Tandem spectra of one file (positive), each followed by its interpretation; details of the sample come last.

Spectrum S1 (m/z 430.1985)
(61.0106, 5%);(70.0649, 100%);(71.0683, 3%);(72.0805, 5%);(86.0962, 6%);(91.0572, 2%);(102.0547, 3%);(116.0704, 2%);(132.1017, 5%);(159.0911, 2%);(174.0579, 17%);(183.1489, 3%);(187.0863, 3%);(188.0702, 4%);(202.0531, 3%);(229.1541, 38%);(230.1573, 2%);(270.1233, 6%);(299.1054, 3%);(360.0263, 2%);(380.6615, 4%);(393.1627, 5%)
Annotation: Ion C19H32N3O6S+, likely [M+H]+ of C19H31N3O6S; structure open. Retention time: 11.1 min.
Fragment ions: m/z 61.0106 C2H5S+; m/z 70.0649 C4H8N+; m/z 72.0805 C4H10N+; m/z 86.0962 C5H12N+; m/z 132.1017 C6H14NO2+; m/z 174.0579 C7H12NO2S+; m/z 188.0702 C11H10NO2+; m/z 229.1541 C11H21N2O3+

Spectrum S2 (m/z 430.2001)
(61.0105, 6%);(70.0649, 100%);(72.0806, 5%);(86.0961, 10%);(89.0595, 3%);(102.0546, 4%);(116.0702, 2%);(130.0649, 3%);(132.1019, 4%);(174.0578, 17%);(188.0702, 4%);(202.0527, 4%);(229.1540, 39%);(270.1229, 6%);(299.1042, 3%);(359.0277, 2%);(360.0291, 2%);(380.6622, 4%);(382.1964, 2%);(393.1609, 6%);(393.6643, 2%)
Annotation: Ion C19H32N3O6S+, likely [M+H]+ of C19H31N3O6S; structure open. Retention time: 11.1 min.
Fragment ions: m/z 61.0105 C2H5S+; m/z 70.0649 C4H8N+; m/z 72.0806 C4H10N+; m/z 86.0961 C5H12N+; m/z 132.1019 C6H14NO2+; m/z 174.0578 C7H12NO2S+; m/z 188.0702 C11H10NO2+; m/z 202.0527 C8H12NO3S+; m/z 229.1540 C11H21N2O3+

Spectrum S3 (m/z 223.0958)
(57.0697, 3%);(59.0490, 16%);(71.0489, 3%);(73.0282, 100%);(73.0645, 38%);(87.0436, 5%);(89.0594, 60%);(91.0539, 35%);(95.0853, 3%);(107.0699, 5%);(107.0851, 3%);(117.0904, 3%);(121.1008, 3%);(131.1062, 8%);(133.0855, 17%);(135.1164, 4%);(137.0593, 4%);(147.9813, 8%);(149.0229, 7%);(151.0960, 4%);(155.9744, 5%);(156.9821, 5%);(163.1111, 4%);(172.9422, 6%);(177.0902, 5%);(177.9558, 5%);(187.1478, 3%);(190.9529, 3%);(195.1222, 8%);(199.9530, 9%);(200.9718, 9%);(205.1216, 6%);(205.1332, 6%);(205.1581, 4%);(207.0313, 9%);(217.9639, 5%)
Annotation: Ion C12H15O4+, likely [M+H]+ of C12H14O4; structure open. Retention time: 11.1 min.
Fragment ions: m/z 59.0490 C3H7O+ loss of C9H8O3; m/z 73.0282 C3H5O2+ loss of C9H10O2; m/z 73.0645 C4H9O+ loss of C8H6O3; m/z 87.0436 C4H7O2+ loss of C8H8O2; m/z 89.0594 C4H9O2+ loss of C8H6O2; m/z 91.0539 C7H7+ loss of C5H8O4; m/z 107.0699 C4H11O3+ loss of C8H4O; m/z 135.1164 C10H15+ loss of C2O4; m/z 149.0229 C8H5O3+ loss of C4H10O; m/z 177.0902 C11H13O2+ loss of CH2O2

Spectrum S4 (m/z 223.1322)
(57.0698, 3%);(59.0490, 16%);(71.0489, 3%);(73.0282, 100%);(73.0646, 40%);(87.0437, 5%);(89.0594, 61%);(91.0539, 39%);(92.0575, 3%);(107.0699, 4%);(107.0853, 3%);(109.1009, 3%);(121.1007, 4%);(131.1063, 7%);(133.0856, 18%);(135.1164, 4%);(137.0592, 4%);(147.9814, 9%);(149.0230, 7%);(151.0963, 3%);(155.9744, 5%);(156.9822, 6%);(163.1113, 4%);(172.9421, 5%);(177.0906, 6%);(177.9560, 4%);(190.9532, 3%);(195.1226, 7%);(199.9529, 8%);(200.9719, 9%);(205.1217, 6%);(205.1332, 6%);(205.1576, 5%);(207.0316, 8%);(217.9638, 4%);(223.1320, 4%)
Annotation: Ion C13H19O3+, likely [M+H]+ of C13H18O3; structure open. Retention time: 11.1 min.
Fragment ions: m/z 59.0490 C3H7O+ loss of C10H12O2; m/z 73.0282 C3H5O2+ loss of C10H14O; m/z 73.0646 C4H9O+ loss of C9H10O2; m/z 87.0437 C4H7O2+ loss of C9H12O; m/z 91.0539 C7H7+ loss of C6H12O3; m/z 131.1063 C7H15O2+ loss of C6H4O; m/z 135.1164 C10H15+ loss of C3H4O3; m/z 163.1113 C11H15O+ loss of C2H4O2; m/z 177.0906 C11H13O2+ loss of C2H6O; m/z 205.1217 C13H17O2+ loss of H2O; m/z 223.1320 precursor

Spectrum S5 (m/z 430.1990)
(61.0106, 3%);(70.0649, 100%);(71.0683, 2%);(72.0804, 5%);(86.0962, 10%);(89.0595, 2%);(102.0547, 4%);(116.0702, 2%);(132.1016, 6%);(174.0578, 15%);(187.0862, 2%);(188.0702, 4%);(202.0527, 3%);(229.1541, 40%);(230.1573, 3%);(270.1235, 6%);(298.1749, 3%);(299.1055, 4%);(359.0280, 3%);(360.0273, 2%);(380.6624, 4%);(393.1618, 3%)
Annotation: Ion C19H32N3O6S+, likely [M+H]+ of C19H31N3O6S; structure open. Retention time: 11.1 min.
Fragment ions: m/z 70.0649 C4H8N+; m/z 72.0804 C4H10N+; m/z 86.0962 C5H12N+; m/z 102.0547 C4H8NO2+; m/z 132.1016 C6H14NO2+; m/z 174.0578 C7H12NO2S+; m/z 229.1541 C11H21N2O3+

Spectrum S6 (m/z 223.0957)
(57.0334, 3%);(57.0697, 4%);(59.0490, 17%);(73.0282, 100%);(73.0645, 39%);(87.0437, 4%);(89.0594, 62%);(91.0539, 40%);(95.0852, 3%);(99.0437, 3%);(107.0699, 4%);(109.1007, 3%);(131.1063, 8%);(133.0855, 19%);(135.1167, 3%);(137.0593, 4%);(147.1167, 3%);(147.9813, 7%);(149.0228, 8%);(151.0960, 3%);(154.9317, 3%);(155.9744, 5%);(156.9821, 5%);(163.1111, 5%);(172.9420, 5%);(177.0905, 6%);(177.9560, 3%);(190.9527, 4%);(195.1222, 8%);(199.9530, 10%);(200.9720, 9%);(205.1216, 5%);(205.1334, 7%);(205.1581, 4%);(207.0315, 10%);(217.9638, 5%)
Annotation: Ion C12H15O4+, likely [M+H]+ of C12H14O4; structure open. Retention time: 11.1 min.
Fragment ions: m/z 59.0490 C3H7O+ loss of C9H8O3; m/z 73.0282 C3H5O2+ loss of C9H10O2; m/z 73.0645 C4H9O+ loss of C8H6O3; m/z 89.0594 C4H9O2+ loss of C8H6O2; m/z 91.0539 C7H7+ loss of C5H8O4; m/z 107.0699 C4H11O3+ loss of C8H4O; m/z 137.0593 C8H9O2+ loss of C4H6O2; m/z 149.0228 C8H5O3+ loss of C4H10O; m/z 177.0905 C11H13O2+ loss of CH2O2

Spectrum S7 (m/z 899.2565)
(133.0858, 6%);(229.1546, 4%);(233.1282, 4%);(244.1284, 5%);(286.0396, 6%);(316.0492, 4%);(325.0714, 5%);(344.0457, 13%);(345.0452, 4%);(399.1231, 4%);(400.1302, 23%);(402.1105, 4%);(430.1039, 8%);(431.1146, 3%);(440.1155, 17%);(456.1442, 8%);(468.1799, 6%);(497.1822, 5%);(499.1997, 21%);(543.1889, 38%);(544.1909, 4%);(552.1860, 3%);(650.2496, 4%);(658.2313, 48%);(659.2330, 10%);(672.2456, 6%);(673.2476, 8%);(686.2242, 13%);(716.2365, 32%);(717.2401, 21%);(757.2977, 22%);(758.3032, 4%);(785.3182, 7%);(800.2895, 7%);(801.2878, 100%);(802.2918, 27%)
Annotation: No annotation. Retention time: 11.2 min.

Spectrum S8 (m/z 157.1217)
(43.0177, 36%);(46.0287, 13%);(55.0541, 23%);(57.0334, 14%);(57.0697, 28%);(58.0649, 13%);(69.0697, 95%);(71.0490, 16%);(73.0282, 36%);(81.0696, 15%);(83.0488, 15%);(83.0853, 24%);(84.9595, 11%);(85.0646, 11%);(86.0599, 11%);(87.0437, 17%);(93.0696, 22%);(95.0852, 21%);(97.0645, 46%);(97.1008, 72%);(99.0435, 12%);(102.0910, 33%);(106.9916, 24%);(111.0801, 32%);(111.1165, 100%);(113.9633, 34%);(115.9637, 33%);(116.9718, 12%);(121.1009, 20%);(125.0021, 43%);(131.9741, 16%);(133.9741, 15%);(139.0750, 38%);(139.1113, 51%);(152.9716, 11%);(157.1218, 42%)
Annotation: Ion C9H17O2+, likely [M+H]+ of C9H16O2; structure open. Retention time: 11.2 min.
Fragment ions: m/z 43.0177 C2H3O+ loss of C7H14O; m/z 55.0541 C4H7+ loss of C5H10O2; m/z 57.0334 C3H5O+ loss of C6H12O; m/z 57.0697 C4H9+ loss of C5H8O2; m/z 69.0697 C5H9+ loss of C4H8O2; m/z 71.0490 C4H7O+ loss of C5H10O; m/z 73.0282 C3H5O2+ loss of C6H12; m/z 81.0696 C6H9+ loss of C3H8O2; m/z 83.0488 C5H7O+ loss of C4H10O; m/z 83.0853 C6H11+ loss of C3H6O2; m/z 85.0646 C5H9O+ loss of C4H8O; m/z 87.0437 C4H7O2+ loss of C5H10; m/z 93.0696 C7H9+ loss of C2H8O2; m/z 95.0852 C7H11+ loss of C2H6O2; m/z 97.0645 C6H9O+ loss of C3H8O; m/z 97.1008 C7H13+ loss of C2H4O2; m/z 99.0435 C5H7O2+ loss of C4H10; m/z 111.0801 C7H11O+ loss of C2H6O; m/z 111.1165 C8H15+ loss of CH2O2; m/z 121.1009 C9H13+ loss of 2 H2O; m/z 139.1113 C9H15O+ loss of H2O; m/z 157.1218 precursor

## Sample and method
Source: Archangium primigenium
Instrument: Orbitrap Fusion
Method: Orbitrap Fusion
Study: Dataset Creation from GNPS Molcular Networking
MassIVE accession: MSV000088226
